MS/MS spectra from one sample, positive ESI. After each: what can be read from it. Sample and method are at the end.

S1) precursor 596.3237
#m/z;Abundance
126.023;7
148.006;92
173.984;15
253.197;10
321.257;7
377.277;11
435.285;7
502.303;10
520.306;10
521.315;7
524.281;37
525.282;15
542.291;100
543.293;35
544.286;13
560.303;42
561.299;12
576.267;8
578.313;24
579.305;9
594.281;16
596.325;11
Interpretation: Level 3: C29H51NO8S | [M+Na]+ | CC(CCC(O)C(C)C(=O)NCCS(=O)(=O)O)C1CCC2C3C(O)CC4CC(O)CCC4(C)C3CC(O)C12C or isomer. Elutes at 4.2 min.
Assigned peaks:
- 596.325 = precursor
- 578.313 = C29H49NNaO7S+ (H2O lost)
- 173.984 = C3H5NNaO4S+
- 148.006 = C4H6NO3S+

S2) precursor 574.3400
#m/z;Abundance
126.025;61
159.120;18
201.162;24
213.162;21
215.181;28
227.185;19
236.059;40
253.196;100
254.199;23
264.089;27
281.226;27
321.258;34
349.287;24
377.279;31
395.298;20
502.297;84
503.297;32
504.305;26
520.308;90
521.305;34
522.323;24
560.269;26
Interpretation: Composition C29H52NO8S+; not identified further. Class: Steroids and steroid derivatives. (p = 1.00). Elutes at 4.6 min.
Assigned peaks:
- 502.297 = C26H46O7S+•
- 281.226 = C21H29+
- 264.089 = C13H14NO5+
- 253.196 = C19H25+
- 236.059 = C8H14NO5S+
- 227.185 = C14H27S+
- 215.181 = C16H23+
- 159.120 = C9H19S+

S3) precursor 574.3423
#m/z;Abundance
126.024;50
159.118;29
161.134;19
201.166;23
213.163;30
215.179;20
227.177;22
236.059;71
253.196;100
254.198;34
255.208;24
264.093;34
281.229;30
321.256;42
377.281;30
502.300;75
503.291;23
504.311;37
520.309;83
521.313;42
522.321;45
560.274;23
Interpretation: C29H51NO8S, [M+H]+: O=C(NCCS(=O)(=O)O)C(C)C(O)CCC(C)C1CCC2C3C(O)CC4CC(O)CCC4(C)C3CC(O)C12C or an isomer (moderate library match). Elutes at 4.7 min.
Assigned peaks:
- 520.309 = C29H46NO5S+ (3 H2O lost)
- 502.300 = C29H44NO4S+ (H8O4 lost)
- 253.196 = C19H25+
- 236.059 = C8H14NO5S+
- 201.166 = C15H21+
- 161.134 = C12H17+
- 159.118 = C12H15+

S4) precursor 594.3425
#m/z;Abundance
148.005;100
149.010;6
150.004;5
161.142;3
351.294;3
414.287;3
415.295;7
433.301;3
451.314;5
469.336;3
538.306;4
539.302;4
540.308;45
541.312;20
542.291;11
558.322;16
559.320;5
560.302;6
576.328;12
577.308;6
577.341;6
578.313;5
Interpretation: C30H53NNaO7S+; most likely C30H53NO7S as [M+Na]+. No structure assigned. Class: Steroids and steroid derivatives. (p = 0.92). Elutes at 5.2 min.
Assigned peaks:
- 578.313 = C29H49NNaO7S+ (CH4 lost)
- 150.004 = C3H4NO6+
- 148.005 = C2H7NNaO3S+
Structure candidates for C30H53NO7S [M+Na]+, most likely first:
- CC(CCC(C)C1CCC2C3C(O)CC4CC(O)CCC4(C)C3CC(O)C12C)C(C)C(=O)NCCS(=O)(=O)O (in silico) 11%
- CCC1C2CC(O)CCC2(C)C2CC(O)C3(C)C(C(C)CC(C)C(=O)NCCS(=O)(=O)O)CCC3C2C1(C)O 5%
- CC(C)C(CCC(C)C1CCC2C3C(O)CC4CC(O)CCC4(C)C3CC(O)C12C)C(=O)NCCS(=O)(=O)O (in silico) 3%
- something else 81%

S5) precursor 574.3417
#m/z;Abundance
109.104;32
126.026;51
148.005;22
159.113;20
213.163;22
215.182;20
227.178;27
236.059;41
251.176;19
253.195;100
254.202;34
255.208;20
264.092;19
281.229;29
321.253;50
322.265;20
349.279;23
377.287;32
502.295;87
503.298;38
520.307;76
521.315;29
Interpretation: [M+H]+ of C29H51NO8S; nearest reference CC(CCC(O)C(C)C(=O)NCCS(=O)(=O)O)C1CCC2C3C(O)CC4CC(O)CCC4(C)C3CC(O)C12C, or a close isomer. Elutes at 5.5 min.
Assigned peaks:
- 521.315 = C26H49O8S+ (C3H3N lost)
- 502.295 = C26H46O7S+•
- 281.229 = C18H33S+
- 264.092 = C10H18NO5S+
- 253.195 = C19H25+
- 236.059 = C8H14NO5S+
- 215.182 = C16H23+

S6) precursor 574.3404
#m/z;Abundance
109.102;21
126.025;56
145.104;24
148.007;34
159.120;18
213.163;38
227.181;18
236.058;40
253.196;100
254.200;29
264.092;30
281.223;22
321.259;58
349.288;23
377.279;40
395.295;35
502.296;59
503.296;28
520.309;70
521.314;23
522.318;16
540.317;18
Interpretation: [M+H]+ of C29H51NO8S; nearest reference CC(CCC(O)C(C)C(=O)NCCS(=O)(=O)O)C1CCC2C3C(O)CC4CC(O)CCC4(C)C3CC(O)C12C, or a close isomer. Elutes at 5.5 min.
Assigned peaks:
- 503.296 = C25H45NO7S+•
- 502.296 = C26H46O7S+•
- 395.295 = C27H39O2+
- 264.092 = C10H18NO5S+
- 253.196 = C19H25+
- 236.058 = C11H10NO5+
- 227.181 = C17H23+
- 159.120 = C9H19S+
- 145.104 = C8H17S+

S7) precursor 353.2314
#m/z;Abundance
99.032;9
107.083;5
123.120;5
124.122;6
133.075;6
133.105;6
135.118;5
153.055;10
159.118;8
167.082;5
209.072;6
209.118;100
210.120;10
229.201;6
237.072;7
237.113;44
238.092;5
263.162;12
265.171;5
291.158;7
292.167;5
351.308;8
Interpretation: Composition C20H33O5+; not identified further. (p = 0.97). Elutes at 6.6 min.
Assigned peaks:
- 237.113 = C13H17O4+
- 209.118 = C12H17O3+
- 159.118 = C12H15+
- 153.055 = C8H9O3+

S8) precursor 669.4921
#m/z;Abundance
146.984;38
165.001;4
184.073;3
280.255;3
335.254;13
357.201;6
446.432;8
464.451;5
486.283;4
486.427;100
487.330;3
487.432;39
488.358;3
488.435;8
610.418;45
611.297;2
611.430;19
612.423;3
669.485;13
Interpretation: C35H71N2NaO6P+; most likely C35H71N2O6P as [M+Na]+. No structure assigned. Class: Sphingolipids. (p = 0.95). Elutes at 7.4 min.

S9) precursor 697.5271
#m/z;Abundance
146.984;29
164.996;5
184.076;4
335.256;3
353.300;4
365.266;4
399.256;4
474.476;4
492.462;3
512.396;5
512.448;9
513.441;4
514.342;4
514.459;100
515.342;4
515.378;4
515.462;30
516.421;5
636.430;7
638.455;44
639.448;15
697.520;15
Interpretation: C37H75N2NaO6P+; most likely C37H75N2O6P as [M+Na]+. No structure assigned. (p = 0.94). Elutes at 7.9 min.
Assigned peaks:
- 639.448 = C33H65N2NaO6P+ (C4H10 lost)
- 638.455 = C34H66NNaO6P+ (C3H9N lost)
- 514.459 = C32H61NNaO2+
- 146.984 = C4H4O4P+

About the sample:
Source given for the study: animalia
Mass spectrometer: maXis
Preparation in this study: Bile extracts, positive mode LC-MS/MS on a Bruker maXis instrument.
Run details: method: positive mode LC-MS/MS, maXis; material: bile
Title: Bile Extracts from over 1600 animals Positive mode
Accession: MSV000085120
